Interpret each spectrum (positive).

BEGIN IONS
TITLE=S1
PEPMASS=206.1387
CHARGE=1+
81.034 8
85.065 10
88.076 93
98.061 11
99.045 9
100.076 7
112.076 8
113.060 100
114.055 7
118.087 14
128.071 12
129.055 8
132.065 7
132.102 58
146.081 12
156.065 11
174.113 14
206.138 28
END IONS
Composition C9H20NO4+; not identified further. Confidence 0.98. It comes off at 1.5 min.
Peak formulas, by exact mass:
  81.034 C5H5O+
  85.065 C5H9O+
  88.076 C4H10NO+
  98.061 C5H8NO+
  99.045 C5H7O2+
  100.076 C5H10NO+
  112.076 C6H10NO+ loss of C3H10O3
  113.060 C6H9O2+ loss of C3H11NO2
  118.087 C5H12NO2+ loss of C4H8O2
  128.071 C6H10NO2+ loss of C3H10O2
  129.055 C6H9O3+ loss of C3H11NO
  132.065 C5H10NO3+ loss of C4H10O
  132.102 C6H14NO2+ loss of C3H6O2
  146.081 C6H12NO3+ loss of C3H8O
  174.113 C8H16NO3+ loss of CH4O
  206.138 C9H20NO4+ (precursor)

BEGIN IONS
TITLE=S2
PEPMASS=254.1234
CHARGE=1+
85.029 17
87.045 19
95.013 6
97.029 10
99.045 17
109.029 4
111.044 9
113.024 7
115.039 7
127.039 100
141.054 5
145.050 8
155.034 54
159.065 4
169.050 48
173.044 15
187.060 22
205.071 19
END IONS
Ion C9H20NO7+, likely [M+NH4]+ of C9H16O7; structure open. Confidence 0.99. It comes off at 1.5 min.
Peak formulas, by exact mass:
  85.029 C4H5O2+
  87.045 C4H7O2+
  95.013 C5H3O2+
  97.029 C5H5O2+
  99.045 C5H7O2+
  109.029 C6H5O2+
  111.044 C6H7O2+
  113.024 C5H5O3+
  115.039 C5H7O3+
  127.039 C6H7O3+
  141.054 C7H9O3+
  145.050 C6H9O4+
  155.034 C7H7O4+ loss of C2H13NO3
  169.050 C8H9O4+ loss of CH11NO3
  173.044 C7H9O5+ loss of C2H11NO2
  187.060 C8H11O5+ loss of CH9NO2
  205.071 C8H13O6+ loss of CH7NO

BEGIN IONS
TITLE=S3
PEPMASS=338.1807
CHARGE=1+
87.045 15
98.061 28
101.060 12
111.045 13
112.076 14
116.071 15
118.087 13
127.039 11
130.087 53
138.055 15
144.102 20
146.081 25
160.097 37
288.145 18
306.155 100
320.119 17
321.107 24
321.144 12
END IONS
Ion C14H28NO8+, likely [M+H]+ of C14H27NO8; structure open. Confidence 0.94. It comes off at 1.6 min.
Peak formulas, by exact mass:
  87.045 C4H7O2+
  98.061 C5H8NO+
  101.060 C5H9O2+
  111.045 C6H7O2+
  112.076 C6H10NO+
  116.071 C5H10NO2+
  118.087 C5H12NO2+
  127.039 C6H7O3+
  130.087 C6H12NO2+
  138.055 C7H8NO2+
  144.102 C7H14NO2+
  146.081 C6H12NO3+
  160.097 C7H14NO3+
  288.145 C13H22NO6+ loss of CH6O2
  306.155 C13H24NO7+ loss of CH4O

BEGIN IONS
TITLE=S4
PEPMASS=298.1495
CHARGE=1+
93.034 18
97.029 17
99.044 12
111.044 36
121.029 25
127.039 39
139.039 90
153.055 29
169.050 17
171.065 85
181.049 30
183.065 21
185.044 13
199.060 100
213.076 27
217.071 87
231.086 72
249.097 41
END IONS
Ion C11H24NO8+, likely [M+NH4]+ of C11H20O8; structure open. Confidence 0.91. It comes off at 1.6 min.
Peak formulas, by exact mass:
  93.034 C6H5O+
  97.029 C5H5O2+
  99.044 C5H7O2+
  111.044 C6H7O2+
  121.029 C7H5O2+
  127.039 C6H7O3+
  139.039 C7H7O3+
  153.055 C8H9O3+
  169.050 C8H9O4+
  171.065 C8H11O4+
  181.049 C9H9O4+
  183.065 C9H11O4+
  185.044 C8H9O5+
  199.060 C9H11O5+ loss of C2H13NO3
  213.076 C10H13O5+ loss of CH11NO3
  217.071 C9H13O6+ loss of C2H11NO2
  231.086 C10H15O6+ loss of CH9NO2
  249.097 C10H17O7+ loss of CH7NO

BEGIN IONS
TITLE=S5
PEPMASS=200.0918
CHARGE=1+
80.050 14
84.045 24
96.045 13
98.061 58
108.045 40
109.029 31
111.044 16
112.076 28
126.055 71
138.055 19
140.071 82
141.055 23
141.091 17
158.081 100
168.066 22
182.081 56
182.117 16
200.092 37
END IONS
Composition C9H14NO4+; not identified further. Confidence 1.00. It comes off at 1.6 min.
Peak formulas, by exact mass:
  80.050 C5H6N+
  84.045 C4H6NO+
  96.045 C5H6NO+
  98.061 C5H8NO+
  108.045 C6H6NO+ loss of C3H8O3
  109.029 C6H5O2+ loss of C3H9NO2
  111.044 C6H7O2+ loss of C3H7NO2
  112.076 C6H10NO+ loss of C3H4O3
  126.055 C6H8NO2+ loss of C3H6O2
  138.055 C7H8NO2+ loss of C2H6O2
  140.071 C7H10NO2+ loss of C2H4O2
  141.055 C7H9O3+ loss of C2H5NO
  141.091 C8H13O2+ loss of CHNO2
  158.081 C7H12NO3+ loss of C2H2O
  168.066 C8H10NO3+ loss of CH4O
  182.081 C9H12NO3+ loss of H2O
  200.092 C9H14NO4+ (precursor)

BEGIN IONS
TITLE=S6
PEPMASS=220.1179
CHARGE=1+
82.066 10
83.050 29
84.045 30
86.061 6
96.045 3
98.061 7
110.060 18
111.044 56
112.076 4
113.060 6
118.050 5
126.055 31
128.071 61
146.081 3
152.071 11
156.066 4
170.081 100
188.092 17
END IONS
Composition C9H18NO5+; not identified further. Likely class: Organooxygen compounds. Confidence 1.00. It comes off at 1.6 min.
Peak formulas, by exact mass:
  82.066 C5H8N+
  83.050 C5H7O+
  84.045 C4H6NO+
  86.061 C4H8NO+
  98.061 C5H8NO+
  110.060 C6H8NO+
  111.044 C6H7O2+
  112.076 C6H10NO+
  113.060 C6H9O2+
  118.050 C4H8NO3+
  126.055 C6H8NO2+ loss of C3H10O3
  128.071 C6H10NO2+ loss of C3H8O3
  152.071 C8H10NO2+ loss of CH8O3
  156.066 C7H10NO3+ loss of C2H8O2
  170.081 C8H12NO3+ loss of CH6O2
  188.092 C8H14NO4+ loss of CH4O

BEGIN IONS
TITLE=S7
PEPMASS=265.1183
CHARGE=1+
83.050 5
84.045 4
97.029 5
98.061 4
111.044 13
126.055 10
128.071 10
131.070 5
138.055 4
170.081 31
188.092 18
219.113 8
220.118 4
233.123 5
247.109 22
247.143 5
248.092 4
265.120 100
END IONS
Composition C13H17N2O4+; not identified further. Confidence 0.99. It comes off at 1.6 min.
Peak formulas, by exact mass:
  83.050 C5H7O+
  84.045 C4H6NO+
  97.029 C5H5O2+
  98.061 C5H8NO+
  111.044 C6H7O2+
  126.055 C6H8NO2+
  128.071 C6H10NO2+
  131.070 C6H11O3+
  138.055 C7H8NO2+
  170.081 C8H12NO3+ loss of C5H5NO
  188.092 C8H14NO4+ loss of C5H3N
  219.113 C12H15N2O2+ loss of CH2O2
  247.109 C13H15N2O3+ loss of H2O
  248.092 C13H14NO4+ loss of NH3
  265.120 C13H17N2O4+ (precursor)

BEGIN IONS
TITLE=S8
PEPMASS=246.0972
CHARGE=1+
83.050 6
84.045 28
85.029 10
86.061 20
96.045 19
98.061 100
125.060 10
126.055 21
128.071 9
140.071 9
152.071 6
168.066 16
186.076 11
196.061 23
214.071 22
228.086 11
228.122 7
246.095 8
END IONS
Composition C10H16NO6+; not identified further. Confidence 1.00. It comes off at 1.7 min.
Peak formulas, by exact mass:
  83.050 C5H7O+
  84.045 C4H6NO+
  85.029 C4H5O2+
  86.061 C4H8NO+
  96.045 C5H6NO+
  98.061 C5H8NO+
  125.060 C7H9O2+
  126.055 C6H8NO2+
  128.071 C6H10NO2+
  140.071 C7H10NO2+
  152.071 C8H10NO2+ loss of C2H6O4
  168.066 C8H10NO3+ loss of C2H6O3
  186.076 C8H12NO4+ loss of C2H4O2
  196.061 C9H10NO4+ loss of CH6O2
  214.071 C9H12NO5+ loss of CH4O
  246.095 C10H16NO6+ (precursor)

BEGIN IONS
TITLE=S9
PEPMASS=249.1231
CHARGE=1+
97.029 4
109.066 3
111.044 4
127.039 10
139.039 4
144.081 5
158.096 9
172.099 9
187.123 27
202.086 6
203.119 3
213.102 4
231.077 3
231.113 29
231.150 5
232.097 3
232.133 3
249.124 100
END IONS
Composition C13H17N2O3+; not identified further. Confidence 1.00. It comes off at 1.8 min.
Peak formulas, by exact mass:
  97.029 C5H5O2+
  109.066 C7H9O+
  111.044 C6H7O2+
  127.039 C6H7O3+
  139.039 C7H7O3+
  144.081 C10H10N+
  158.096 C11H12N+ loss of C2H5NO3
  187.123 C12H15N2+ loss of CH2O3
  202.086 C12H12NO2+ loss of CH5NO
  203.119 C12H15N2O+ loss of CH2O2
  213.102 C13H13N2O+ loss of 2 H2O
  231.113 C13H15N2O2+ loss of H2O
  232.097 C13H14NO3+ loss of NH3
  249.124 C13H17N2O3+ (precursor)

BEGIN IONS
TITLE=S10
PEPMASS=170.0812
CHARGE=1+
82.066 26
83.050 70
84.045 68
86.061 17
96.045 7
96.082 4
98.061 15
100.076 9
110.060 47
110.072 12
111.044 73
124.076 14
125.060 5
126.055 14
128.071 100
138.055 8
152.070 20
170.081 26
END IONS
Composition C8H12NO3+; not identified further. Possibly formed in the source. Confidence 1.00. It comes off at 1.8 min.
Peak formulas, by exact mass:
  82.066 C5H8N+ loss of C3H4O3
  83.050 C5H7O+ loss of C3H5NO2
  84.045 C4H6NO+ loss of C4H6O2
  86.061 C4H8NO+ loss of C4H4O2
  96.045 C5H6NO+ loss of C3H6O2
  96.082 C6H10N+ loss of C2H2O3
  98.061 C5H8NO+ loss of C3H4O2
  100.076 C5H10NO+ loss of C3H2O2
  110.060 C6H8NO+ loss of C2H4O2
  111.044 C6H7O2+ loss of C2H5NO
  124.076 C7H10NO+ loss of CH2O2
  125.060 C7H9O2+ loss of CH3NO
  126.055 C6H8NO2+ loss of C2H4O
  128.071 C6H10NO2+ loss of C2H2O
  138.055 C7H8NO2+ loss of CH4O
  152.070 C8H10NO2+ loss of H2O
  170.081 C8H12NO3+ (precursor)

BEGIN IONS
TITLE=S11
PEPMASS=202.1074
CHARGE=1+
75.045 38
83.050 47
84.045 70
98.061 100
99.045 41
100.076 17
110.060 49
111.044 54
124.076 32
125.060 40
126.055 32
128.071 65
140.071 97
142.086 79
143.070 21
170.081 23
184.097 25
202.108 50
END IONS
Composition C9H16NO4+; not identified further. Possibly formed in the source. Confidence 1.00. It comes off at 1.8 min.
Peak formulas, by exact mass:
  75.045 C3H7O2+
  83.050 C5H7O+
  84.045 C4H6NO+
  98.061 C5H8NO+
  99.045 C5H7O2+
  100.076 C5H10NO+
  110.060 C6H8NO+ loss of C3H8O3
  111.044 C6H7O2+ loss of C3H9NO2
  124.076 C7H10NO+ loss of C2H6O3
  125.060 C7H9O2+ loss of C2H7NO2
  126.055 C6H8NO2+ loss of C3H8O2
  128.071 C6H10NO2+ loss of C3H6O2
  140.071 C7H10NO2+ loss of C2H6O2
  142.086 C7H12NO2+ loss of C2H4O2
  143.070 C7H11O3+ loss of C2H5NO
  170.081 C8H12NO3+ loss of CH4O
  184.097 C9H14NO3+ loss of H2O
  202.108 C9H16NO4+ (precursor)

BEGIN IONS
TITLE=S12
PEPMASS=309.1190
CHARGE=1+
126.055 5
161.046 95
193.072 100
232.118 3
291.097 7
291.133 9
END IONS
Ion C13H17N4O5+, likely [M+H]+ of C13H16N4O5; structure open. Confidence 0.95. It comes off at 1.8 min.
Peak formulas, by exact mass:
  126.055 C6H8NO2+
  193.072 C8H9N4O2+
Candidates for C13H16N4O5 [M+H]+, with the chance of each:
  15% COC(=O)c1cn(C2CC(O)C(CO)O2)c2ncnc(N)c12 (in silico)
  85% not listed

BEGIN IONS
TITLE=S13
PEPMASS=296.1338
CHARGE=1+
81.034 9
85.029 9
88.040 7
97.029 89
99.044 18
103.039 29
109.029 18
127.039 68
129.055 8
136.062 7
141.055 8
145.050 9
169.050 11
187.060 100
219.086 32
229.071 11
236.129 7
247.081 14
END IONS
Ion C11H22NO8+, likely [M+NH4]+ of C11H18O8; structure open. Confidence 0.98. It comes off at 1.9 min.
Peak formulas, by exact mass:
  81.034 C5H5O+
  85.029 C4H5O2+
  97.029 C5H5O2+
  99.044 C5H7O2+
  103.039 C4H7O3+
  109.029 C6H5O2+
  127.039 C6H7O3+
  129.055 C6H9O3+
  141.055 C7H9O3+
  145.050 C6H9O4+
  169.050 C8H9O4+
  187.060 C8H11O5+
  219.086 C9H15O6+ loss of C2H7NO2
  229.071 C10H13O6+ loss of CH9NO2
  247.081 C10H15O7+ loss of CH7NO

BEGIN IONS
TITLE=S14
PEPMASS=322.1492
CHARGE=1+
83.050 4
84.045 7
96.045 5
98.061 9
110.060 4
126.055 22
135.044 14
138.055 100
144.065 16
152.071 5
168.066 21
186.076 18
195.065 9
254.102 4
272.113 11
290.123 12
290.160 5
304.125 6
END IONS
Ion C13H24NO8+, likely [M+H]+ of C13H23NO8; structure open. Confidence 0.98. It comes off at 1.9 min.
Peak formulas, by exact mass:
  83.050 C5H7O+
  84.045 C4H6NO+
  96.045 C5H6NO+
  98.061 C5H8NO+
  110.060 C6H8NO+
  126.055 C6H8NO2+
  135.044 C8H7O2+
  138.055 C7H8NO2+
  144.065 C6H10NO3+
  152.071 C8H10NO2+
  168.066 C8H10NO3+
  186.076 C8H12NO4+
  195.065 C10H11O4+
  254.102 C12H16NO5+ loss of CH8O3
  272.113 C12H18NO6+ loss of CH6O2
  290.123 C12H20NO7+ loss of CH4O

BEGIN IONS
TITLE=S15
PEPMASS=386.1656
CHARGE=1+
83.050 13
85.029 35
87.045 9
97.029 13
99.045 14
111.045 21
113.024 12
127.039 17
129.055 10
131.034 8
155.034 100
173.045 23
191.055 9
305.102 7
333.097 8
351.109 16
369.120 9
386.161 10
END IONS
Ion C14H28NO11+, likely [M+NH4]+ of C14H24O11; structure open. Confidence 0.98. It comes off at 1.9 min.
Peak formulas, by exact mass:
  83.050 C5H7O+
  85.029 C4H5O2+
  87.045 C4H7O2+
  97.029 C5H5O2+
  99.045 C5H7O2+
  111.045 C6H7O2+
  113.024 C5H5O3+
  127.039 C6H7O3+
  129.055 C6H9O3+
  131.034 C5H7O4+
  155.034 C7H7O4+
  173.045 C7H9O5+
  191.055 C7H11O6+

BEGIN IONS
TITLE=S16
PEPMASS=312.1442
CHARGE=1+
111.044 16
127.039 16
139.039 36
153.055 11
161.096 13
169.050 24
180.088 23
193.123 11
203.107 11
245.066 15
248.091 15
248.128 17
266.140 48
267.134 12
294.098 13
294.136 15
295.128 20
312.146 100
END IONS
Ion C15H22NO6+, likely [M+H]+ of C15H21NO6; structure open. Confidence 0.71. It comes off at 1.9 min.
Peak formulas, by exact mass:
  111.044 C6H7O2+
  127.039 C6H7O3+
  139.039 C7H7O3+
  153.055 C8H9O3+
  161.096 C11H13O+
  169.050 C8H9O4+
  180.088 C6H14NO5+
  193.123 C12H17O2+
  203.107 C13H15O2+
  248.128 C14H18NO3+ loss of CH2O2 + H2O
  266.140 C14H20NO4+ loss of CH2O2
  312.146 C15H22NO6+ (precursor)

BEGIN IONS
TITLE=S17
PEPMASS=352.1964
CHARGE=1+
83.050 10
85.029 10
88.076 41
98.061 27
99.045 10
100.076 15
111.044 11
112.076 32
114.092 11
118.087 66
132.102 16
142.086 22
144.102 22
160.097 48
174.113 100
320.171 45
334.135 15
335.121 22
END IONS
Ion C15H30NO8+, likely [M+H]+ of C15H29NO8; structure open. Confidence 0.97. It comes off at 2.0 min.
Peak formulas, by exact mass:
  83.050 C5H7O+
  85.029 C4H5O2+
  88.076 C4H10NO+
  98.061 C5H8NO+
  99.045 C5H7O2+
  100.076 C5H10NO+
  111.044 C6H7O2+
  112.076 C6H10NO+
  114.092 C6H12NO+
  118.087 C5H12NO2+
  132.102 C6H14NO2+
  142.086 C7H12NO2+
  144.102 C7H14NO2+
  160.097 C7H14NO3+
  174.113 C8H16NO3+
  320.171 C14H26NO7+ loss of CH4O

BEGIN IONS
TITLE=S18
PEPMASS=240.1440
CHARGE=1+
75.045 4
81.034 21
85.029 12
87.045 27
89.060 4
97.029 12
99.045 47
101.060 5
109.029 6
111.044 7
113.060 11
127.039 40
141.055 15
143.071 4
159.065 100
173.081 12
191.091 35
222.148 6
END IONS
Ion C9H22NO6+, likely [M+NH4]+ of C9H18O6; structure open. Confidence 0.98. It comes off at 2.0 min.
Peak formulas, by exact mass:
  75.045 C3H7O2+
  81.034 C5H5O+
  85.029 C4H5O2+
  87.045 C4H7O2+
  89.060 C4H9O2+
  97.029 C5H5O2+
  99.045 C5H7O2+
  101.060 C5H9O2+
  109.029 C6H5O2+
  111.044 C6H7O2+
  113.060 C6H9O2+
  127.039 C6H7O3+
  141.055 C7H9O3+ loss of C2H13NO3
  143.071 C7H11O3+ loss of C2H11NO3
  159.065 C7H11O4+ loss of C2H11NO2
  173.081 C8H13O4+ loss of CH9NO2
  191.091 C8H15O5+ loss of CH7NO

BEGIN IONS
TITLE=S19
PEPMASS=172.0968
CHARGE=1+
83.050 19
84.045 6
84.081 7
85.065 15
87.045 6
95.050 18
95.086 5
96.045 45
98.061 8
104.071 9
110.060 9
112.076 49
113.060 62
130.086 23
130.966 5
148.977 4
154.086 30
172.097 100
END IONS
Composition C8H14NO3+; not identified further. Confidence 0.99. It comes off at 2.0 min.
Peak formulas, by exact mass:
  83.050 C5H7O+ loss of C3H7NO2
  84.045 C4H6NO+ loss of C4H8O2
  84.081 C5H10N+ loss of C3H4O3
  85.065 C5H9O+ loss of C3H5NO2
  87.045 C4H7O2+ loss of C4H7NO
  95.050 C6H7O+ loss of C2H7NO2
  95.086 C7H11+ loss of CH3NO3
  96.045 C5H6NO+ loss of C3H8O2
  98.061 C5H8NO+ loss of C3H6O2
  104.071 C4H10NO2+ loss of C4H4O
  110.060 C6H8NO+ loss of C2H6O2
  112.076 C6H10NO+ loss of C2H4O2
  113.060 C6H9O2+ loss of C2H5NO
  130.086 C6H12NO2+ loss of C2H2O
  154.086 C8H12NO2+ loss of H2O
  172.097 C8H14NO3+ (precursor)

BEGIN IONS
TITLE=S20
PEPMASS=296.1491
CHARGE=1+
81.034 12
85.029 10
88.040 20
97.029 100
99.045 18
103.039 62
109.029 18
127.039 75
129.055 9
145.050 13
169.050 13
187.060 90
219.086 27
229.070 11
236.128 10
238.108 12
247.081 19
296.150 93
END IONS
Ion C15H22NO5+, likely [M+H]+ of C15H21NO5; structure open. Confidence 0.71. It comes off at 2.0 min.
Peak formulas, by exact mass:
  81.034 C5H5O+
  85.029 C4H5O2+
  88.040 C3H6NO2+
  97.029 C5H5O2+
  99.045 C5H7O2+
  103.039 C4H7O3+
  109.029 C6H5O2+
  127.039 C6H7O3+
  129.055 C6H9O3+
  145.050 C6H9O4+
  169.050 C8H9O4+
  187.060 C8H11O5+
  236.128 C13H18NO3+ loss of C2H4O2
  238.108 C12H16NO4+ loss of C3H6O
  296.150 C15H22NO5+ (precursor)

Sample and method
Source given for the study: environmental samples
Mass spectrometer: Q Exactive
Study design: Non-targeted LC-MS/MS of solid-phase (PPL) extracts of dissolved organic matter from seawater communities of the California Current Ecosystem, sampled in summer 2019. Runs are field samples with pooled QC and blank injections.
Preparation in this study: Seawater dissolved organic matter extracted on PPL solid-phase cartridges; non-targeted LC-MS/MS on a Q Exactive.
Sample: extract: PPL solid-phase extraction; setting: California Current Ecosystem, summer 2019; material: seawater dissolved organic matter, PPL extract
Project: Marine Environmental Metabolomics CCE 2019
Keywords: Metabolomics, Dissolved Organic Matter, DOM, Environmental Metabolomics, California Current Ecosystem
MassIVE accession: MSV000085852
